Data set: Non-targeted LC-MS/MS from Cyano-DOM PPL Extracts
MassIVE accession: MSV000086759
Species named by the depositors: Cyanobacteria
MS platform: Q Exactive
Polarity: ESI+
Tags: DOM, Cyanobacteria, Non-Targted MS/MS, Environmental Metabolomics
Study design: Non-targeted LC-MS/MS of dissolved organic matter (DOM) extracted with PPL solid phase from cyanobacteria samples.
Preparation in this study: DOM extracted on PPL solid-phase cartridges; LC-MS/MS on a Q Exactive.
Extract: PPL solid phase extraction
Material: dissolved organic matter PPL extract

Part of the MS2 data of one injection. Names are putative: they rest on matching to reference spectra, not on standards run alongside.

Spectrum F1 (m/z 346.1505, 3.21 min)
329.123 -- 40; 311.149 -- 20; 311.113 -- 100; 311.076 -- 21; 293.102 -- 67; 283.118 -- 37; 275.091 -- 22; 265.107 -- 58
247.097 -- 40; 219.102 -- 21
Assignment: Likely formula C15H20O8 ([M+NH4]+, ion C15H24NO8+).
Peak formulas, by exact mass: 219.102 = C13H15O3+ | 247.097 = C14H15O4+ (loss of CH9NO4) | 265.107 = C14H17O5+ (loss of CH7NO3) | 275.091 = C15H15O5+ (loss of H9NO3) | 283.118 = C14H19O6+ (loss of CH5NO2) | 293.102 = C15H17O6+ (loss of 2 H2O + NH3) | 311.113 = C15H19O7+ (loss of H2O + NH3) | 329.123 = C15H21O8+ (loss of NH3)

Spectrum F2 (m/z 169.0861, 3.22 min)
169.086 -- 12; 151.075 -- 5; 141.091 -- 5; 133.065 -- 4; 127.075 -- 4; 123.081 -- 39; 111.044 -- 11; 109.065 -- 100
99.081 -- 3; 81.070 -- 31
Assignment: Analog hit: Vanylglycol | COc1cc(C(O)CO)ccc1O | [M+H-H2O]+ | delta +2.0157 | +H2. Ion formula C9H13O3+. The link is tentative.
Peak formulas, by exact mass: 81.070 = C6H9+ (loss of C3H4O3) | 109.065 = C7H9O+ (loss of C2H4O2) | 111.044 = C6H7O2+ (loss of C3H6O) | 123.081 = C8H11O+ (loss of CH2O2) | 127.075 = C7H11O2+ (loss of C2H2O) | 151.075 = C9H11O2+ (loss of H2O) | 169.086 = precursor

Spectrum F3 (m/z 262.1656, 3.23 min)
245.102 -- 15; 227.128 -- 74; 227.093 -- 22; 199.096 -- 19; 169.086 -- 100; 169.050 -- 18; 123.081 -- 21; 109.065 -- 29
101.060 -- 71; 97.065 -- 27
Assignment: Likely formula C12H20O5 ([M+NH4]+, ion C12H24NO5+).
Peak formulas, by exact mass: 97.065 = C6H9O+ | 101.060 = C5H9O2+ | 109.065 = C7H9O+ | 123.081 = C8H11O+ | 169.086 = C9H13O3+ (loss of C3H11NO2) | 199.096 = C10H15O4+ (loss of C2H9NO) | 227.128 = C12H19O4+ (loss of H2O + NH3)

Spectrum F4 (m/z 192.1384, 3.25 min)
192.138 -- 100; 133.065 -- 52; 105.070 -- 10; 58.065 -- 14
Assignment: Composition C12H18NO+; not identified further.
Peak formulas, by exact mass: 58.065 = C3H8N+ | 105.070 = C8H9+ (loss of C4H9NO) | 133.065 = C9H9O+ (loss of C3H9N) | 192.138 = precursor
Possible structures for C12H18NO [M]+ (probability): (4-acetylphenyl)methyl-trimethylazanium, CC(=O)c1ccc(C[N+](C)(C)C)cc1 0.30 | other 0.70

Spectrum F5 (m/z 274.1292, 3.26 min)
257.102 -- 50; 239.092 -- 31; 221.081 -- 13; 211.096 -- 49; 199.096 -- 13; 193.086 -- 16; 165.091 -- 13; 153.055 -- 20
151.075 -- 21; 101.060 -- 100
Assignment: Likely formula C12H16O6 ([M+NH4]+, ion C12H20NO6+).
Peak formulas, by exact mass: 101.060 = C5H9O2+ | 151.075 = C9H11O2+ | 153.055 = C8H9O3+ | 165.091 = C10H13O2+ | 193.086 = C11H13O3+ (loss of CH7NO3) | 199.096 = C10H15O4+ (loss of C2H5NO2) | 211.096 = C11H15O4+ (loss of CH5NO2) | 221.081 = C12H13O4+ (loss of 2 H2O + NH3) | 239.092 = C12H15O5+ (loss of H2O + NH3) | 257.102 = C12H17O6+ (loss of NH3)

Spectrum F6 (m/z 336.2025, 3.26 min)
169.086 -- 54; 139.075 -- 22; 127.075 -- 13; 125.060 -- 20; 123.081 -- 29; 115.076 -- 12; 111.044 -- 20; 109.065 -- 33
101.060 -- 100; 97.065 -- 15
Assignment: Likely formula C15H26O7 ([M+NH4]+, ion C15H30NO7+).
Peak formulas, by exact mass: 97.065 = C6H9O+ | 101.060 = C5H9O2+ | 109.065 = C7H9O+ | 111.044 = C6H7O2+ | 115.076 = C6H11O2+ | 123.081 = C8H11O+ | 125.060 = C7H9O2+ | 127.075 = C7H11O2+ | 139.075 = C8H11O2+ | 169.086 = C9H13O3+

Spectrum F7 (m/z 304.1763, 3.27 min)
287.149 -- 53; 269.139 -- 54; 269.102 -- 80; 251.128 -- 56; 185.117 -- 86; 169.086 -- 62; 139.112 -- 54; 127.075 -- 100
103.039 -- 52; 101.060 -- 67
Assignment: Likely formula C14H22O6 ([M+NH4]+, ion C14H26NO6+).
Peak formulas, by exact mass: 101.060 = C5H9O2+ | 103.039 = C4H7O3+ | 127.075 = C7H11O2+ | 139.112 = C9H15O+ | 169.086 = C9H13O3+ | 185.117 = C10H17O3+ | 251.128 = C14H19O4+ (loss of 2 H2O + NH3) | 269.139 = C14H21O5+ (loss of H2O + NH3) | 287.149 = C14H23O6+ (loss of NH3)

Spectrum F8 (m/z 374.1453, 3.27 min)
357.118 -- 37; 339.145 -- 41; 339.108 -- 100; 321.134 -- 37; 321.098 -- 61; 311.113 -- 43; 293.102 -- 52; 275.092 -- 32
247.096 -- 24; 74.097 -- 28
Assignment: Composition C16H24NO9+; not identified further.
Peak formulas, by exact mass: 247.096 = C14H15O4+ | 275.092 = C15H15O5+ (loss of CH9NO4) | 293.102 = C15H17O6+ (loss of CH7NO3) | 311.113 = C15H19O7+ (loss of CH5NO2) | 321.098 = C16H17O7+ (loss of 2 H2O + NH3) | 339.108 = C16H19O8+ (loss of H2O + NH3) | 357.118 = C16H21O9+ (loss of NH3)

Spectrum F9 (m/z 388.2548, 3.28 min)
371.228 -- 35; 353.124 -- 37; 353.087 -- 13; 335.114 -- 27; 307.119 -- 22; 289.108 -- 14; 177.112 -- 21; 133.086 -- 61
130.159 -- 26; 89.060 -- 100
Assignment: Composition C16H38NO9+; not identified further. Likely class: Organooxygen compounds.
Peak formulas, by exact mass: 89.060 = C4H9O2+ | 133.086 = C6H13O3+ | 177.112 = C8H17O4+ | 371.228 = C16H35O9+ (loss of NH3)

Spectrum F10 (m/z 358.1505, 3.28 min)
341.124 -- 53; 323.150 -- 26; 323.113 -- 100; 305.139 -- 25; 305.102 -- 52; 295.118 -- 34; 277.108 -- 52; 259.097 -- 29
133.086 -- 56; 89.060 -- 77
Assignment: Likely formula C16H20O8 ([M+NH4]+, ion C16H24NO8+).
Peak formulas, by exact mass: 89.060 = C4H9O2+ | 133.086 = C6H13O3+ | 259.097 = C15H15O4+ (loss of CH9NO4) | 277.108 = C15H17O5+ (loss of CH7NO3) | 295.118 = C15H19O6+ (loss of CH5NO2) | 305.102 = C16H17O6+ (loss of 2 H2O + NH3) | 323.113 = C16H19O7+ (loss of H2O + NH3) | 341.124 = C16H21O8+ (loss of NH3)

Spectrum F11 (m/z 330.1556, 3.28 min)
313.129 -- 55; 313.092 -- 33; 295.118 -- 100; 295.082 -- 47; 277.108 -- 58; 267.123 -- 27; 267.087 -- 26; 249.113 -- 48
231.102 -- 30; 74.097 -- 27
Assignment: Composition C15H24NO7+; not identified further.
Peak formulas, by exact mass: 231.102 = C14H15O3+ (loss of CH9NO4) | 249.113 = C14H17O4+ (loss of CH7NO3) | 267.087 = C13H15O6+ (loss of C2H9NO) | 267.123 = C14H19O5+ (loss of CH5NO2) | 277.108 = C15H17O5+ (loss of 2 H2O + NH3) | 295.118 = C15H19O6+ (loss of H2O + NH3) | 313.129 = C15H21O7+ (loss of NH3)

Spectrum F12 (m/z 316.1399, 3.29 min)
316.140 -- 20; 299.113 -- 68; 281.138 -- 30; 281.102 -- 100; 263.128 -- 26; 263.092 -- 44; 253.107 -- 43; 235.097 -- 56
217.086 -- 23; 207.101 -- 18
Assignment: Likely formula C14H18O7 ([M+NH4]+, ion C14H22NO7+).
Peak formulas, by exact mass: 207.101 = C12H15O3+ | 217.086 = C13H13O3+ (loss of CH9NO4) | 235.097 = C13H15O4+ (loss of CH7NO3) | 253.107 = C13H17O5+ (loss of CH5NO2) | 263.092 = C14H15O5+ (loss of 2 H2O + NH3) | 281.102 = C14H17O6+ (loss of H2O + NH3) | 299.113 = C14H19O7+ (loss of NH3) | 316.140 = precursor

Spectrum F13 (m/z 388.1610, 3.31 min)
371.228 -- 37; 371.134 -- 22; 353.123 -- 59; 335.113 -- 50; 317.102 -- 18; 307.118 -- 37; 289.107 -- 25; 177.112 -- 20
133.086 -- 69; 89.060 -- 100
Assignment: Likely formula C17H22O9 ([M+NH4]+, ion C17H26NO9+).
Peak formulas, by exact mass: 89.060 = C4H9O2+ | 133.086 = C6H13O3+ | 177.112 = C8H17O4+ | 289.107 = C16H17O5+ (loss of CH9NO4) | 307.118 = C16H19O6+ (loss of CH7NO3) | 317.102 = C17H17O6+ (loss of H9NO3) | 335.113 = C17H19O7+ (loss of 2 H2O + NH3) | 353.123 = C17H21O8+ (loss of H2O + NH3) | 371.134 = C17H23O9+ (loss of NH3)

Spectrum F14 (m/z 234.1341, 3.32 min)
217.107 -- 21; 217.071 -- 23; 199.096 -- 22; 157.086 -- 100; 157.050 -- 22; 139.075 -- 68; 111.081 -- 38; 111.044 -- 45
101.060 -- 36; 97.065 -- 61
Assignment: Composition C10H20NO5+; not identified further.
Peak formulas, by exact mass: 97.065 = C6H9O+ | 101.060 = C5H9O2+ | 111.044 = C6H7O2+ | 111.081 = C7H11O+ | 139.075 = C8H11O2+ (loss of C2H9NO3) | 157.050 = C7H9O4+ (loss of C3H11NO) | 157.086 = C8H13O3+ (loss of C2H7NO2) | 199.096 = C10H15O4+ (loss of H2O + NH3) | 217.107 = C10H17O5+ (loss of NH3)

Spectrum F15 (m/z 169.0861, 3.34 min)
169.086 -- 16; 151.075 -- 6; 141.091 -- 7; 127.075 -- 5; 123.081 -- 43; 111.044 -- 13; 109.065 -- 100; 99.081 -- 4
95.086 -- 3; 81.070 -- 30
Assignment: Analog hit: 3-hydroxy-4,6-nonadienoic acid | CCC=CC=CC(O)CC(=O)O | [M+H-H2O]+ | delta +15.9949 | +O. That gives C9H13O3+. The scaffold is a hypothesis.
Peak formulas, by exact mass: 81.070 = C6H9+ (loss of C3H4O3) | 109.065 = C7H9O+ (loss of C2H4O2) | 111.044 = C6H7O2+ (loss of C3H6O) | 123.081 = C8H11O+ (loss of CH2O2) | 127.075 = C7H11O2+ (loss of C2H2O) | 151.075 = C9H11O2+ (loss of H2O) | 169.086 = precursor

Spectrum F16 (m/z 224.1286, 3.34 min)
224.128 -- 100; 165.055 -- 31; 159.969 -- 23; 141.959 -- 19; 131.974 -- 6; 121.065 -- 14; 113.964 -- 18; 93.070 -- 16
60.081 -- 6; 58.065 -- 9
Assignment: Composition C12H18NO3+; not identified further.
Peak formulas, by exact mass: 58.065 = C3H8N+ | 60.081 = C3H10N+ | 93.070 = C7H9+ | 121.065 = C8H9O+ | 165.055 = C9H9O3+ (loss of C3H9N) | 224.128 = precursor

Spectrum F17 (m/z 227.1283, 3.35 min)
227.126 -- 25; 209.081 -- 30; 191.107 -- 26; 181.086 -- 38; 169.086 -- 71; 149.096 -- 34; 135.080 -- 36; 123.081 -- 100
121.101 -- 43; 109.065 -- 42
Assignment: Composition C12H19O4+; not identified further.
Peak formulas, by exact mass: 109.065 = C7H9O+ | 121.101 = C9H13+ | 123.081 = C8H11O+ | 135.080 = C9H11O+ (loss of C3H8O3) | 149.096 = C10H13O+ (loss of C2H6O3) | 169.086 = C9H13O3+ (loss of C3H6O) | 181.086 = C10H13O3+ (loss of C2H6O) | 191.107 = C12H15O2+ (loss of 2 H2O) | 227.126 = precursor

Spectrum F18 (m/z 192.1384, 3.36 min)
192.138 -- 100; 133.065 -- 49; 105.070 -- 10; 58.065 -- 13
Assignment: Composition C12H18NO+; not identified further.
Peak formulas, by exact mass: 58.065 = C3H8N+ | 105.070 = C8H9+ (loss of C4H9NO) | 133.065 = C9H9O+ (loss of C3H9N) | 192.138 = precursor
Possible structures for C12H18NO [M]+ (probability): (4-acetylphenyl)methyl-trimethylazanium, CC(=O)c1ccc(C[N+](C)(C)C)cc1 0.30 | other 0.70

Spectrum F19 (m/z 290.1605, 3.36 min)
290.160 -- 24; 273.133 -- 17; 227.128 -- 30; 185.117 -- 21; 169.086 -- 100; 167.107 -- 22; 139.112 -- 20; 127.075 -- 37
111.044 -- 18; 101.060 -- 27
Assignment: Composition C13H24NO6+; not identified further.
Peak formulas, by exact mass: 101.060 = C5H9O2+ | 111.044 = C6H7O2+ | 127.075 = C7H11O2+ | 139.112 = C9H15O+ | 167.107 = C10H15O2+ | 169.086 = C9H13O3+ | 185.117 = C10H17O3+ | 227.128 = C12H19O4+ (loss of CH5NO2) | 273.133 = C13H21O6+ (loss of NH3) | 290.160 = precursor

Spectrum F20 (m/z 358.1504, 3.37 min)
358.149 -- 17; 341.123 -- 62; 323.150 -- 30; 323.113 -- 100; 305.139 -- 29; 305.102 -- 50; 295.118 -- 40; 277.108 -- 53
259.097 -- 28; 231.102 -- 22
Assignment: Likely formula C16H20O8 ([M+NH4]+, ion C16H24NO8+).
Peak formulas, by exact mass: 231.102 = C14H15O3+ | 259.097 = C15H15O4+ (loss of CH9NO4) | 277.108 = C15H17O5+ (loss of CH7NO3) | 295.118 = C15H19O6+ (loss of CH5NO2) | 305.102 = C16H17O6+ (loss of 2 H2O + NH3) | 323.113 = C16H19O7+ (loss of H2O + NH3) | 341.123 = C16H21O8+ (loss of NH3) | 358.149 = precursor

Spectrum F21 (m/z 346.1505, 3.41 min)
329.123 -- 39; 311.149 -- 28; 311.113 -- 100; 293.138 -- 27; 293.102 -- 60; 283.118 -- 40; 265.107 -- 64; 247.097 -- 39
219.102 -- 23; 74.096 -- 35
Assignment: Composition C15H24NO8+; not identified further.
Peak formulas, by exact mass: 219.102 = C13H15O3+ | 247.097 = C14H15O4+ (loss of CH9NO4) | 265.107 = C14H17O5+ (loss of CH7NO3) | 283.118 = C14H19O6+ (loss of CH5NO2) | 293.102 = C15H17O6+ (loss of 2 H2O + NH3) | 311.113 = C15H19O7+ (loss of H2O + NH3) | 329.123 = C15H21O8+ (loss of NH3)

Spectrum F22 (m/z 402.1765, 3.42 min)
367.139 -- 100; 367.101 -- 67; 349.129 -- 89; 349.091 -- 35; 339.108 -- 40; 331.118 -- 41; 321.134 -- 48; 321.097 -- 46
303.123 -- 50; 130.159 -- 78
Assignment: Composition C18H28NO9+; not identified further.
Peak formulas, by exact mass: 303.123 = C17H19O5+ (loss of CH9NO4) | 321.097 = C16H17O7+ (loss of C2H11NO2) | 321.134 = C17H21O6+ (loss of CH7NO3) | 331.118 = C18H19O6+ (loss of H9NO3) | 339.108 = C16H19O8+ (loss of C2H9NO) | 349.129 = C18H21O7+ (loss of 2 H2O + NH3) | 367.139 = C18H23O8+ (loss of H2O + NH3)

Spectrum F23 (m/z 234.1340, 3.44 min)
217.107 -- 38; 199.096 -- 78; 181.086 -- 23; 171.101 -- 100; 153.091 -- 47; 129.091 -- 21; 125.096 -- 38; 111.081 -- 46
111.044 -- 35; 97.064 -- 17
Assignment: Composition C10H20NO5+; not identified further.
Peak formulas, by exact mass: 97.064 = C6H9O+ | 111.044 = C6H7O2+ | 111.081 = C7H11O+ | 125.096 = C8H13O+ | 129.091 = C7H13O2+ | 153.091 = C9H13O2+ (loss of CH7NO3) | 171.101 = C9H15O3+ (loss of CH5NO2) | 181.086 = C10H13O3+ (loss of 2 H2O + NH3) | 199.096 = C10H15O4+ (loss of H2O + NH3) | 217.107 = C10H17O5+ (loss of NH3)

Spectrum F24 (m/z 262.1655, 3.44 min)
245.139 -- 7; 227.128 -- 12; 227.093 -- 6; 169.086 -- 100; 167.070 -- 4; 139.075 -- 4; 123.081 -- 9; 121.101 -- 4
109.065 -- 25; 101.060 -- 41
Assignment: Likely formula C12H20O5 ([M+NH4]+, ion C12H24NO5+).
Peak formulas, by exact mass: 101.060 = C5H9O2+ | 109.065 = C7H9O+ | 123.081 = C8H11O+ | 169.086 = C9H13O3+ (loss of C3H11NO2) | 227.128 = C12H19O4+ (loss of H2O + NH3) | 245.139 = C12H21O5+ (loss of NH3)

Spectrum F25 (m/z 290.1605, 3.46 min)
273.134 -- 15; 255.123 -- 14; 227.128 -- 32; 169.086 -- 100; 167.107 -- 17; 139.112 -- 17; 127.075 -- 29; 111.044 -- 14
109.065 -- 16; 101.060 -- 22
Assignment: Composition C13H24NO6+; not identified further.
Peak formulas, by exact mass: 101.060 = C5H9O2+ | 109.065 = C7H9O+ | 111.044 = C6H7O2+ | 127.075 = C7H11O2+ | 139.112 = C9H15O+ | 167.107 = C10H15O2+ | 169.086 = C9H13O3+ | 227.128 = C12H19O4+ (loss of CH5NO2) | 255.123 = C13H19O5+ (loss of H2O + NH3) | 273.134 = C13H21O6+ (loss of NH3)

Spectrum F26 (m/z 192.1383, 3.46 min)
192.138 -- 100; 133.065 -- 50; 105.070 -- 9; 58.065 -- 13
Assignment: Composition C12H18NO+; not identified further.
Peak formulas, by exact mass: 58.065 = C3H8N+ | 105.070 = C8H9+ (loss of C4H9NO) | 133.065 = C9H9O+ (loss of C3H9N) | 192.138 = precursor
Possible structures for C12H18NO [M]+ (probability): (4-acetylphenyl)methyl-trimethylazanium, CC(=O)c1ccc(C[N+](C)(C)C)cc1 0.30 | other 0.70

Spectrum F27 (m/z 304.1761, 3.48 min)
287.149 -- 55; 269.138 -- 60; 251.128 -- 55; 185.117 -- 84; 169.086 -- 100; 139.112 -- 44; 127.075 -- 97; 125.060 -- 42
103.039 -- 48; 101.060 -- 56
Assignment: Likely formula C14H22O6 ([M+NH4]+, ion C14H26NO6+).
Peak formulas, by exact mass: 101.060 = C5H9O2+ | 103.039 = C4H7O3+ | 125.060 = C7H9O2+ | 127.075 = C7H11O2+ | 139.112 = C9H15O+ | 169.086 = C9H13O3+ | 185.117 = C10H17O3+ | 251.128 = C14H19O4+ (loss of 2 H2O + NH3) | 269.138 = C14H21O5+ (loss of H2O + NH3) | 287.149 = C14H23O6+ (loss of NH3)

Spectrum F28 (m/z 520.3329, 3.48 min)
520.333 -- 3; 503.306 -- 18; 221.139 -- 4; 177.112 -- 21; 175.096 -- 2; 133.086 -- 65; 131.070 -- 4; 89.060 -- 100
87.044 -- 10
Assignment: [M+NH4]+, C22H46O12, OCCOCCOCCOCCOCCOCCOCCOCCOCCOCCOCCO, undecaethylene glycol [level 2] A positional isomer or stereoisomer could give the same spectrum.
Peak formulas, by exact mass: 87.044 = C4H7O2+ | 89.060 = C4H9O2+ from *CCOCCO | 131.070 = C6H11O3+ | 133.086 = C6H13O3+ from *CCOCCOCCO | 175.096 = C8H15O4+ | 177.112 = C8H17O4+ from *CCOCCOCCOCCO | 221.139 = C10H21O5+ from *CCOCCOCCOCCOCCO | 503.306 = C22H47O12+ (loss of NH3) | 520.333 = precursor

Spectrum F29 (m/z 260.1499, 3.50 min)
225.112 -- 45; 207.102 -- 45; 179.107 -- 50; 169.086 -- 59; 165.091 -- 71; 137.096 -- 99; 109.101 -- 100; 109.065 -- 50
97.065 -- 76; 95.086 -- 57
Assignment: Composition C12H22NO5+; not identified further.
Peak formulas, by exact mass: 95.086 = C7H11+ | 97.065 = C6H9O+ | 109.065 = C7H9O+ | 109.101 = C8H13+ | 137.096 = C9H13O+ | 165.091 = C10H13O2+ (loss of C2H9NO3) | 169.086 = C9H13O3+ (loss of C3H9NO2) | 179.107 = C11H15O2+ (loss of CH7NO3) | 207.102 = C12H15O3+ (loss of 2 H2O + NH3) | 225.112 = C12H17O4+ (loss of H2O + NH3)

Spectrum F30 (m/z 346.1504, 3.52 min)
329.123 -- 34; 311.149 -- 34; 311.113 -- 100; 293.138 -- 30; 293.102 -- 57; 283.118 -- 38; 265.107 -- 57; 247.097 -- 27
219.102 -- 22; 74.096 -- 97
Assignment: Composition C15H24NO8+; not identified further.
Peak formulas, by exact mass: 219.102 = C13H15O3+ | 247.097 = C14H15O4+ (loss of CH9NO4) | 265.107 = C14H17O5+ (loss of CH7NO3) | 283.118 = C14H19O6+ (loss of CH5NO2) | 293.102 = C15H17O6+ (loss of 2 H2O + NH3) | 311.113 = C15H19O7+ (loss of H2O + NH3) | 329.123 = C15H21O8+ (loss of NH3)

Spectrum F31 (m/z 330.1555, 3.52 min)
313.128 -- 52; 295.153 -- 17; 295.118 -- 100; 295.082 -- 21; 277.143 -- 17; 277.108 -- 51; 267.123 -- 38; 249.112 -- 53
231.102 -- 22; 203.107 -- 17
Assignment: Likely formula C15H20O7 ([M+NH4]+, ion C15H24NO7+).
Peak formulas, by exact mass: 203.107 = C13H15O2+ | 231.102 = C14H15O3+ (loss of CH9NO4) | 249.112 = C14H17O4+ (loss of CH7NO3) | 267.123 = C14H19O5+ (loss of CH5NO2) | 277.108 = C15H17O5+ (loss of 2 H2O + NH3) | 295.118 = C15H19O6+ (loss of H2O + NH3) | 313.128 = C15H21O7+ (loss of NH3)

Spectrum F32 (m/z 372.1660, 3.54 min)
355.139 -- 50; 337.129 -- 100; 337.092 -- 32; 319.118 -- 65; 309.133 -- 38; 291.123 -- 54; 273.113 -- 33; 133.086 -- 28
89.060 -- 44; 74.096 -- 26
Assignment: Composition C17H26NO8+; not identified further.
Peak formulas, by exact mass: 89.060 = C4H9O2+ | 133.086 = C6H13O3+ | 273.113 = C16H17O4+ (loss of CH9NO4) | 291.123 = C16H19O5+ (loss of CH7NO3) | 309.133 = C16H21O6+ (loss of CH5NO2) | 319.118 = C17H19O6+ (loss of 2 H2O + NH3) | 337.129 = C17H21O7+ (loss of H2O + NH3) | 355.139 = C17H23O8+ (loss of NH3)

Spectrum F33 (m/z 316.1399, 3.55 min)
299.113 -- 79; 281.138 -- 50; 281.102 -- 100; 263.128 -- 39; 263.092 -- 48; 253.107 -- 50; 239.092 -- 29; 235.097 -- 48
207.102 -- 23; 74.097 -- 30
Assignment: Composition C14H22NO7+; not identified further.
Peak formulas, by exact mass: 207.102 = C12H15O3+ | 235.097 = C13H15O4+ (loss of CH7NO3) | 239.092 = C12H15O5+ (loss of C2H7NO2) | 253.107 = C13H17O5+ (loss of CH5NO2) | 263.092 = C14H15O5+ (loss of 2 H2O + NH3) | 281.102 = C14H17O6+ (loss of H2O + NH3) | 299.113 = C14H19O7+ (loss of NH3)

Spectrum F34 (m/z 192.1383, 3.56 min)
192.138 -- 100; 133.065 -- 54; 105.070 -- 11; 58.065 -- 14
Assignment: Composition C12H18NO+; not identified further.
Peak formulas, by exact mass: 58.065 = C3H8N+ | 105.070 = C8H9+ (loss of C4H9NO) | 133.065 = C9H9O+ (loss of C3H9N) | 192.138 = precursor
Possible structures for C12H18NO [M]+ (probability): (4-acetylphenyl)methyl-trimethylazanium, CC(=O)c1ccc(C[N+](C)(C)C)cc1 0.30 | other 0.70

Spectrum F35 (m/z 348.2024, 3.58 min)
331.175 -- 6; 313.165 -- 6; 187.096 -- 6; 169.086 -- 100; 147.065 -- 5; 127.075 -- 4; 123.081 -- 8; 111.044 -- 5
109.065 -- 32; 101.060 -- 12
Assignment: Likely formula C16H26O7 ([M+NH4]+, ion C16H30NO7+).
Peak formulas, by exact mass: 101.060 = C5H9O2+ | 109.065 = C7H9O+ | 111.044 = C6H7O2+ | 123.081 = C8H11O+ | 127.075 = C7H11O2+ | 147.065 = C6H11O4+ | 169.086 = C9H13O3+ | 187.096 = C9H15O4+ | 313.165 = C16H25O6+ (loss of H2O + NH3) | 331.175 = C16H27O7+ (loss of NH3)

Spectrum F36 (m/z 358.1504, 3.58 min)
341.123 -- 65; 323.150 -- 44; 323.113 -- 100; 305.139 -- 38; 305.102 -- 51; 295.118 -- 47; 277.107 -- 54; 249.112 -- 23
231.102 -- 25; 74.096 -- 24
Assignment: Composition C16H24NO8+; not identified further.
Peak formulas, by exact mass: 231.102 = C14H15O3+ | 249.112 = C14H17O4+ | 277.107 = C15H17O5+ (loss of CH7NO3) | 295.118 = C15H19O6+ (loss of CH5NO2) | 305.102 = C16H17O6+ (loss of 2 H2O + NH3) | 323.113 = C16H19O7+ (loss of H2O + NH3) | 341.123 = C16H21O8+ (loss of NH3)

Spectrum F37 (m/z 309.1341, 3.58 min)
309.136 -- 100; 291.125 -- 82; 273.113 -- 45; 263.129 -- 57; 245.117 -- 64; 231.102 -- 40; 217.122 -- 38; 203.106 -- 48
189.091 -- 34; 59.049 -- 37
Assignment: Ion formula probably C16H21O6+. Possibly an in-source product of F32.
Peak formulas, by exact mass: 59.049 = C3H7O+ | 189.091 = C12H13O2+ | 203.106 = C13H15O2+ | 217.122 = C14H17O2+ (loss of C2H4O4) | 231.102 = C14H15O3+ (loss of C2H6O3) | 245.117 = C15H17O3+ (loss of CH2O2 + H2O) | 263.129 = C15H19O4+ (loss of CH2O2) | 273.113 = C16H17O4+ (loss of 2 H2O) | 291.125 = C16H19O5+ (loss of H2O) | 309.136 = precursor

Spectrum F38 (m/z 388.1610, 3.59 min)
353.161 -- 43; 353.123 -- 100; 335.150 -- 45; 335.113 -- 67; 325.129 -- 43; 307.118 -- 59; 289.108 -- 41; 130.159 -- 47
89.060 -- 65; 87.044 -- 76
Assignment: Composition C17H26NO9+; not identified further.
Peak formulas, by exact mass: 87.044 = C4H7O2+ | 89.060 = C4H9O2+ | 289.108 = C16H17O5+ (loss of CH9NO4) | 307.118 = C16H19O6+ (loss of CH7NO3) | 325.129 = C16H21O7+ (loss of CH5NO2) | 335.113 = C17H19O7+ (loss of 2 H2O + NH3) | 353.123 = C17H21O8+ (loss of H2O + NH3)
